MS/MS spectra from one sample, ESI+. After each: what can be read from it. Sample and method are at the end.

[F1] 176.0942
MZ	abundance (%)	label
68.0501	6	C4H6N+
82.0530	45
83.0608	5	C4H7N2+ (loss of C4H3N3)
93.0450	10	C5H5N2+ (loss of C3H5N3)
94.0528	23
95.0607	22	C5H7N2+ (loss of C3H3N3)
108.0683	13
120.0556	9	C6H6N3+ (loss of C2H4N2)
134.0712	51	C7H8N3+ (loss of CH2N2)
135.0790	100
136.0743	12
149.0822	7	C7H9N4+ (loss of HCN)
153.0897	4
161.0821	11
176.0928	14	C8H10N5+ precursor
Call: The ion is C8H10N5+. RT = 382 s

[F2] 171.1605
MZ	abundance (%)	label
59.0611	18	C2H7N2+
60.0561	6
70.0657	9	C4H8N+
71.0610	4	C3H7N2+
72.0450	10
72.0814	21	C4H10N+ (loss of C4H9N3)
85.0765	17	C4H9N2+ (loss of C4H10N2)
86.0716	5	C3H8N3+ (loss of C5H11N)
87.0921	5	C4H11N2+ (loss of C4H8N2)
89.0714	15
97.0761	4	C5H9N2+ (loss of C3H10N2)
110.0713	8
111.0917	28	C6H11N2+ (loss of C2H8N2)
112.0871	6	C5H10N3+ (loss of C3H9N)
113.1073	100	C6H13N2+ (loss of C2H6N2)
128.1185	8	C6H14N3+ (loss of C2H5N)
154.0980	6
154.1338	63	C8H16N3+ (loss of NH3)
171.1618	12	C8H19N4+ precursor
Call: C8H19N4+; most likely C8H18N4 as [M+H]+. No structure assigned. RT = 383 s

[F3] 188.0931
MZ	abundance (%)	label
69.0452	11	C3H5N2+
70.0657	7
71.0611	4	C3H7N2+
79.0217	19
79.0296	6	C4H3N2+
81.0453	5	C4H5N2+
86.0605	5
91.1241	4
105.0446	8	C6H5N2+ (loss of C3H5N3)
106.0402	13	C5H4N3+ (loss of C4H6N2)
106.0523	6
108.0555	4	C5H6N3+ (loss of C4H4N2)
109.0704	4
110.0710	12	C5H8N3+ (loss of C4H2N2)
120.0556	25	C6H6N3+ (loss of C3H4N2)
134.0710	8	C7H8N3+ (loss of C2H2N2)
146.0714	18	C8H8N3+ (loss of CH2N2)
147.0667	51	C7H7N4+ (loss of C2H3N)
147.0785	9
148.0741	15
161.0819	33	C8H9N4+ (loss of HCN)
165.0764	9
188.0929	100	C9H10N5+ precursor
Call: The ion is C9H10N5+. RT = 384 s

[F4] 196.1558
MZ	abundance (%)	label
59.0610	14	C2H7N2+
70.0657	15	C4H8N+
72.0813	23	C4H10N+
83.0607	13	C4H7N2+
85.0764	41	C4H9N2+
87.0922	7	C4H11N2+
95.0606	7	C5H7N2+
96.0811	10	C6H10N+
97.0763	15	C5H9N2+ (loss of C4H9N3)
98.0715	7	C4H8N3+ (loss of C5H10N2)
99.0915	9	C5H11N2+ (loss of C4H7N3)
109.0763	10	C6H9N2+ (loss of C3H9N3)
110.0712	30	C5H8N3+ (loss of C4H10N2)
111.0796	9
111.0919	34	C6H11N2+ (loss of C3H7N3)
112.0870	100	C5H10N3+ (loss of C4H8N2)
113.1072	31	C6H13N2+ (loss of C3H5N3)
114.1026	48	C5H12N3+ (loss of C4H6N2)
124.0876	6	C6H10N3+ (loss of C3H8N2)
125.0819	12	C5H9N4+ (loss of C4H9N)
136.0866	13	C7H10N3+ (loss of C2H8N2)
137.0822	6	C6H9N4+ (loss of C3H9N)
137.1066	7	C8H13N2+ (loss of CH5N3)
138.1025	61	C7H12N3+ (loss of C2H6N2)
139.0976	9	C6H11N4+ (loss of C3H7N)
140.1182	7	C7H14N3+ (loss of C2H4N2)
150.1026	8	C8H12N3+ (loss of CH6N2)
151.0983	11	C7H11N4+ (loss of C2H7N)
153.1133	64	C7H13N4+ (loss of C2H5N)
154.1338	9	C8H16N3+ (loss of CH2N2)
155.1291	43	C7H15N4+ (loss of C2H3N)
163.0382	11
164.0421	52
179.0930	11
179.1291	51	C9H15N4+ (loss of NH3)
196.1558	81	C9H18N5+ precursor
Call: The ion is C9H18N5+. RT = 384 s

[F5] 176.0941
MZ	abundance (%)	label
68.0500	7	C4H6N+
82.0529	55
83.0608	5	C4H7N2+ (loss of C4H3N3)
93.0449	10	C5H5N2+ (loss of C3H5N3)
94.0404	4	C4H4N3+ (loss of C4H6N2)
94.0527	25
95.0605	26	C5H7N2+ (loss of C3H3N3)
108.0561	4	C5H6N3+ (loss of C3H4N2)
108.0680	13
120.0555	9	C6H6N3+ (loss of C2H4N2)
134.0710	54	C7H8N3+ (loss of CH2N2)
135.0788	100
136.0742	12
149.0822	9	C7H9N4+ (loss of HCN)
153.0899	5
161.0818	12
176.0925	17	C8H10N5+ precursor
Call: The ion is C8H10N5+. RT = 385 s

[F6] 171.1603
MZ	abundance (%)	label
55.0550	4	C4H7+
59.0610	18	C2H7N2+
60.0563	6
70.0657	11	C4H8N+
72.0450	8
72.0814	18	C4H10N+ (loss of C4H9N3)
83.0858	5	C6H11+ (loss of C2H8N4)
85.0764	17	C4H9N2+ (loss of C4H10N2)
89.0713	14
97.0763	4	C5H9N2+ (loss of C3H10N2)
99.0919	4	C5H11N2+ (loss of C3H8N2)
100.0871	4	C4H10N3+ (loss of C4H9N)
110.0712	8
111.0916	32	C6H11N2+ (loss of C2H8N2)
112.0755	5
113.1072	100	C6H13N2+ (loss of C2H6N2)
128.1181	9	C6H14N3+ (loss of C2H5N)
154.0975	5
154.1337	71	C8H16N3+ (loss of NH3)
171.1608	12	C8H19N4+ precursor
Call: C8H19N4+; most likely C8H18N4 as [M+H]+. No structure assigned. RT = 385 s

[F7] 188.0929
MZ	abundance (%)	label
59.0612	5
68.0501	5	C4H6N+
69.0453	13	C3H5N2+
70.0657	5
79.0217	18
79.0293	6	C4H3N2+
81.0453	6	C4H5N2+
82.0530	5
83.0602	6	C4H7N2+
95.0611	4	C5H7N2+ (loss of C4H3N3)
99.0919	5
106.0400	10	C5H4N3+ (loss of C4H6N2)
107.0597	4	C6H7N2+ (loss of C3H3N3)
110.0713	8	C5H8N3+ (loss of C4H2N2)
120.0554	22	C6H6N3+ (loss of C3H4N2)
121.0633	5
122.0710	7	C6H8N3+ (loss of C3H2N2)
143.8302	4
146.0714	16	C8H8N3+ (loss of CH2N2)
147.0666	45	C7H7N4+ (loss of C2H3N)
147.0778	7
148.0740	22
161.0816	31	C8H9N4+ (loss of HCN)
165.0772	10
171.0655	6	C9H7N4+ (loss of NH3)
188.0928	100	C9H10N5+ precursor
Call: The ion is C9H10N5+. RT = 386 s

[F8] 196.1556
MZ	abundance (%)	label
59.0611	17	C2H7N2+
70.0658	27	C4H8N+
72.0814	23	C4H10N+
83.0608	9	C4H7N2+
85.0765	36	C4H9N2+
87.0919	7	C4H11N2+
95.0607	10	C5H7N2+
97.0763	17	C5H9N2+ (loss of C4H9N3)
98.0714	8	C4H8N3+ (loss of C5H10N2)
99.0919	6	C5H11N2+ (loss of C4H7N3)
109.0761	8	C6H9N2+ (loss of C3H9N3)
110.0714	31	C5H8N3+ (loss of C4H10N2)
111.0918	35	C6H11N2+ (loss of C3H7N3)
112.0870	100	C5H10N3+ (loss of C4H8N2)
113.0707	6
113.1074	31	C6H13N2+ (loss of C3H5N3)
114.1025	41	C5H12N3+ (loss of C4H6N2)
124.0868	10	C6H10N3+ (loss of C3H8N2)
125.0822	12	C5H9N4+ (loss of C4H9N)
127.0982	5	C5H11N4+ (loss of C4H7N)
136.0864	8	C7H10N3+ (loss of C2H8N2)
137.1075	10	C8H13N2+ (loss of CH5N3)
138.1027	53	C7H12N3+ (loss of C2H6N2)
139.0978	7	C6H11N4+ (loss of C3H7N)
150.1025	7	C8H12N3+ (loss of CH6N2)
151.0979	8	C7H11N4+ (loss of C2H7N)
151.9583	8
153.1133	55	C7H13N4+ (loss of C2H5N)
154.0974	7
154.1340	8	C8H16N3+ (loss of CH2N2)
155.1293	43	C7H15N4+ (loss of C2H3N)
163.0396	6
164.0426	47
179.0928	8
179.1292	52	C9H15N4+ (loss of NH3)
196.1561	68	C9H18N5+ precursor
Call: The ion is C9H18N5+. RT = 387 s

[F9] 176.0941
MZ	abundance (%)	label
68.0500	5	C4H6N+
82.0530	40
83.0608	4	C4H7N2+ (loss of C4H3N3)
93.0449	8	C5H5N2+ (loss of C3H5N3)
94.0528	24
95.0606	18	C5H7N2+ (loss of C3H3N3)
108.0683	11
120.0557	5	C6H6N3+ (loss of C2H4N2)
134.0712	48	C7H8N3+ (loss of CH2N2)
135.0790	100
136.0742	12
149.0821	6	C7H9N4+ (loss of HCN)
161.0822	8
176.0927	17	C8H10N5+ precursor
Call: The ion is C8H10N5+. RT = 387 s

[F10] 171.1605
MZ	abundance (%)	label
59.0611	18	C2H7N2+
60.0563	7
70.0658	9	C4H8N+
72.0449	7
72.0813	16	C4H10N+ (loss of C4H9N3)
85.0764	17	C4H9N2+ (loss of C4H10N2)
87.0920	6	C4H11N2+ (loss of C4H8N2)
89.0713	13
100.0870	5	C4H10N3+ (loss of C4H9N)
110.0711	10
111.0917	28	C6H11N2+ (loss of C2H8N2)
113.1073	100	C6H13N2+ (loss of C2H6N2)
128.0817	4
128.1181	8	C6H14N3+ (loss of C2H5N)
154.0976	6
154.1338	66	C8H16N3+ (loss of NH3)
171.1609	11	C8H19N4+ precursor
Call: C8H19N4+; most likely C8H18N4 as [M+H]+. No structure assigned. RT = 388 s

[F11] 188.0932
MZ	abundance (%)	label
50.9986	3
59.0610	6
67.0294	5	C3H3N2+
69.0453	10	C3H5N2+
79.0218	24
79.0295	8	C4H3N2+
81.0452	5	C4H5N2+
82.0534	5
83.0608	7	C4H7N2+
99.0923	6
105.0452	5	C6H5N2+ (loss of C3H5N3)
106.0403	9	C5H4N3+ (loss of C4H6N2)
107.0481	5
107.0611	5	C6H7N2+ (loss of C3H3N3)
108.0559	6	C5H6N3+ (loss of C4H4N2)
110.0712	10	C5H8N3+ (loss of C4H2N2)
120.0560	22	C6H6N3+ (loss of C3H4N2)
121.0632	7
122.0714	13	C6H8N3+ (loss of C3H2N2)
134.0710	5	C7H8N3+ (loss of C2H2N2)
144.0434	4
146.0714	17	C8H8N3+ (loss of CH2N2)
147.0669	58	C7H7N4+ (loss of C2H3N)
147.0789	11
148.0746	23
161.0824	39	C8H9N4+ (loss of HCN)
165.0771	8
188.0928	100	C9H10N5+ precursor
Call: The ion is C9H10N5+. RT = 389 s

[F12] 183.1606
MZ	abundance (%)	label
56.0502	33	C3H6N+
59.0611	40	C2H7N2+
70.0658	67	C4H8N+
72.0814	22	C4H10N+
73.0766	22	C3H9N2+
83.0609	27	C4H7N2+
84.0563	16	C3H6N3+ (loss of C6H13N)
84.0814	18	C5H10N+ (loss of C4H9N3)
85.0764	35	C4H9N2+ (loss of C5H10N2)
97.0764	53	C5H9N2+ (loss of C4H10N2)
99.0920	31	C5H11N2+ (loss of C4H8N2)
100.0760	13
105.0332	13
110.0717	36	C5H8N3+ (loss of C4H11N)
111.0918	83	C6H11N2+ (loss of C3H8N2)
112.0506	72
112.0870	92	C5H10N3+ (loss of C4H9N)
113.9638	86
114.1027	25	C5H12N3+ (loss of C4H7N)
123.0917	21	C7H11N2+ (loss of C2H8N2)
124.0866	37	C6H10N3+ (loss of C3H9N)
125.0712	23
125.1074	48	C7H13N2+ (loss of C2H6N2)
126.1026	13	C6H12N3+ (loss of C3H7N)
131.9743	70
132.9586	15
138.1029	17	C7H12N3+ (loss of C2H7N)
140.0818	26
140.1184	100	C7H14N3+ (loss of C2H5N)
141.0772	14
141.9590	14
155.9747	14
159.9692	42
166.0978	20
166.1342	49	C9H16N3+ (loss of NH3)
183.1602	97	C9H19N4+ precursor
Call: C9H19N4+; most likely C9H18N4 as [M+H]+. No structure assigned. RT = 389 s.
Ranked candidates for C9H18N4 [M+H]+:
  2,6,10,13-tetrazatricyclo[7.3.1.05,13]tridecane, C1CC2NCCC3NCCC(N1)N32, p=0.09
  CN=NC1=CN(CCCN)CCC1, p=0.03
  other, p=0.88

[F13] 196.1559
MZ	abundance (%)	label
59.0610	20	C2H7N2+
70.0656	33	C4H8N+
72.0813	29	C4H10N+
83.0608	7	C4H7N2+
85.0764	54	C4H9N2+
87.0919	8	C4H11N2+
94.0654	8	C6H8N+
97.0762	18	C5H9N2+ (loss of C4H9N3)
98.0968	8	C6H12N+ (loss of C3H6N4)
99.0919	10	C5H11N2+ (loss of C4H7N3)
109.0763	8	C6H9N2+ (loss of C3H9N3)
110.0712	30	C5H8N3+ (loss of C4H10N2)
111.0914	38	C6H11N2+ (loss of C3H7N3)
112.0869	100	C5H10N3+ (loss of C4H8N2)
113.0706	6
113.1073	31	C6H13N2+ (loss of C3H5N3)
114.1026	46	C5H12N3+ (loss of C4H6N2)
124.0870	9	C6H10N3+ (loss of C3H8N2)
125.0819	11	C5H9N4+ (loss of C4H9N)
126.1027	6	C6H12N3+ (loss of C3H6N2)
136.0871	14	C7H10N3+ (loss of C2H8N2)
137.1074	7	C8H13N2+ (loss of CH5N3)
138.0661	6
138.1024	63	C7H12N3+ (loss of C2H6N2)
139.0971	9	C6H11N4+ (loss of C3H7N)
151.0976	7	C7H11N4+ (loss of C2H7N)
152.1178	7	C8H14N3+ (loss of CH4N2)
153.1131	59	C7H13N4+ (loss of C2H5N)
154.0975	9
154.1339	6	C8H16N3+ (loss of CH2N2)
155.1289	33	C7H15N4+ (loss of C2H3N)
163.0395	6
164.0423	50
179.0925	6
179.1285	49	C9H15N4+ (loss of NH3)
196.1553	73	C9H18N5+ precursor
Call: The ion is C9H18N5+. RT = 389 s

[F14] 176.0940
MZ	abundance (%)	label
68.0500	6	C4H6N+
82.0529	42
83.0607	4	C4H7N2+ (loss of C4H3N3)
93.0449	10	C5H5N2+ (loss of C3H5N3)
94.0528	21
95.0606	19	C5H7N2+ (loss of C3H3N3)
108.0682	10
120.0555	6	C6H6N3+ (loss of C2H4N2)
134.0711	42	C7H8N3+ (loss of CH2N2)
135.0789	100
136.0743	11
149.0821	5	C7H9N4+ (loss of HCN)
153.0894	4
161.0821	8
176.0926	14	C8H10N5+ precursor
Call: The ion is C8H10N5+. RT = 390 s

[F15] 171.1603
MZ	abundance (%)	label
55.0550	4	C4H7+
59.0611	16	C2H7N2+
60.0563	6
70.0658	8	C4H8N+
71.0610	5	C3H7N2+
72.0450	6
72.0814	16	C4H10N+ (loss of C4H9N3)
85.0764	15	C4H9N2+ (loss of C4H10N2)
87.0921	5	C4H11N2+ (loss of C4H8N2)
89.0712	12
110.0715	8
111.0917	27	C6H11N2+ (loss of C2H8N2)
112.0870	5	C5H10N3+ (loss of C3H9N)
113.1074	100	C6H13N2+ (loss of C2H6N2)
114.1025	4	C5H12N3+ (loss of C3H7N)
128.1180	8	C6H14N3+ (loss of C2H5N)
154.0980	6
154.1339	63	C8H16N3+ (loss of NH3)
171.1609	10	C8H19N4+ precursor
Call: C8H19N4+; most likely C8H18N4 as [M+H]+. No structure assigned. RT = 390 s

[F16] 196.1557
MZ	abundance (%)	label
59.0611	20	C2H7N2+
70.0658	30	C4H8N+
72.0812	23	C4H10N+
85.0764	48	C4H9N2+
86.0843	6
87.0922	7	C4H11N2+
95.0607	6	C5H7N2+
96.0807	9	C6H10N+
97.0761	26	C5H9N2+ (loss of C4H9N3)
98.0714	8	C4H8N3+ (loss of C5H10N2)
98.0967	7	C6H12N+ (loss of C3H6N4)
99.0919	9	C5H11N2+ (loss of C4H7N3)
109.0761	11	C6H9N2+ (loss of C3H9N3)
110.0713	31	C5H8N3+ (loss of C4H10N2)
111.0791	6
111.0915	35	C6H11N2+ (loss of C3H7N3)
112.0868	100	C5H10N3+ (loss of C4H8N2)
113.1073	32	C6H13N2+ (loss of C3H5N3)
114.1027	40	C5H12N3+ (loss of C4H6N2)
124.0866	6	C6H10N3+ (loss of C3H8N2)
125.0823	10	C5H9N4+ (loss of C4H9N)
127.0970	8	C5H11N4+ (loss of C4H7N)
136.0871	17	C7H10N3+ (loss of C2H8N2)
137.0815	6	C6H9N4+ (loss of C3H9N)
137.1074	11	C8H13N2+ (loss of CH5N3)
138.1024	71	C7H12N3+ (loss of C2H6N2)
139.0976	16	C6H11N4+ (loss of C3H7N)
150.1026	9	C8H12N3+ (loss of CH6N2)
153.1132	53	C7H13N4+ (loss of C2H5N)
154.1338	11	C8H16N3+ (loss of CH2N2)
155.1291	39	C7H15N4+ (loss of C2H3N)
163.0389	8
164.0422	47
179.0926	11
179.1288	62	C9H15N4+ (loss of NH3)
196.1558	90	C9H18N5+ precursor
Call: The ion is C9H18N5+. RT = 392 s

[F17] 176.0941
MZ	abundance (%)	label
68.0501	6	C4H6N+
82.0529	40
83.0607	4	C4H7N2+ (loss of C4H3N3)
93.0449	9	C5H5N2+ (loss of C3H5N3)
94.0528	25
95.0606	19	C5H7N2+ (loss of C3H3N3)
108.0682	12
120.0556	7	C6H6N3+ (loss of C2H4N2)
134.0711	53	C7H8N3+ (loss of CH2N2)
135.0789	100
136.0742	11
149.0820	6	C7H9N4+ (loss of HCN)
161.0822	7
176.0926	13	C8H10N5+ precursor
Call: The ion is C8H10N5+. RT = 392 s

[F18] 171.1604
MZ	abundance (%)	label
59.0611	14	C2H7N2+
60.0563	4
70.0657	9	C4H8N+
71.0609	5	C3H7N2+
72.0450	9
72.0813	15	C4H10N+ (loss of C4H9N3)
83.0608	5	C4H7N2+ (loss of C4H12N2)
83.0860	5	C6H11+ (loss of C2H8N4)
85.0764	17	C4H9N2+ (loss of C4H10N2)
87.0921	6	C4H11N2+ (loss of C4H8N2)
89.0713	14
100.0871	5	C4H10N3+ (loss of C4H9N)
110.0713	7
111.0916	28	C6H11N2+ (loss of C2H8N2)
112.0869	4	C5H10N3+ (loss of C3H9N)
113.1073	100	C6H13N2+ (loss of C2H6N2)
128.1180	8	C6H14N3+ (loss of C2H5N)
154.0977	7
154.1337	68	C8H16N3+ (loss of NH3)
171.1607	9	C8H19N4+ precursor
Call: C8H19N4+; most likely C8H18N4 as [M+H]+. No structure assigned. RT = 393 s

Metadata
Instrument: LTQ Orbitrap
Preparation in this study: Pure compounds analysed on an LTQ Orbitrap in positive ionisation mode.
Study design: A library of pure natural compounds isolated from plants by a company, run as standards for MS/MS spectral reference. No biological comparison is designed.
Run type: standard
Material: pure plant-derived natural compound
Method: LTQ Orbitrap, positive mode
Study: MSMS-Chooser-[PF021361-STds]
Tags: Natural Products, Plant isolated compounds, Pure compounds
Accession: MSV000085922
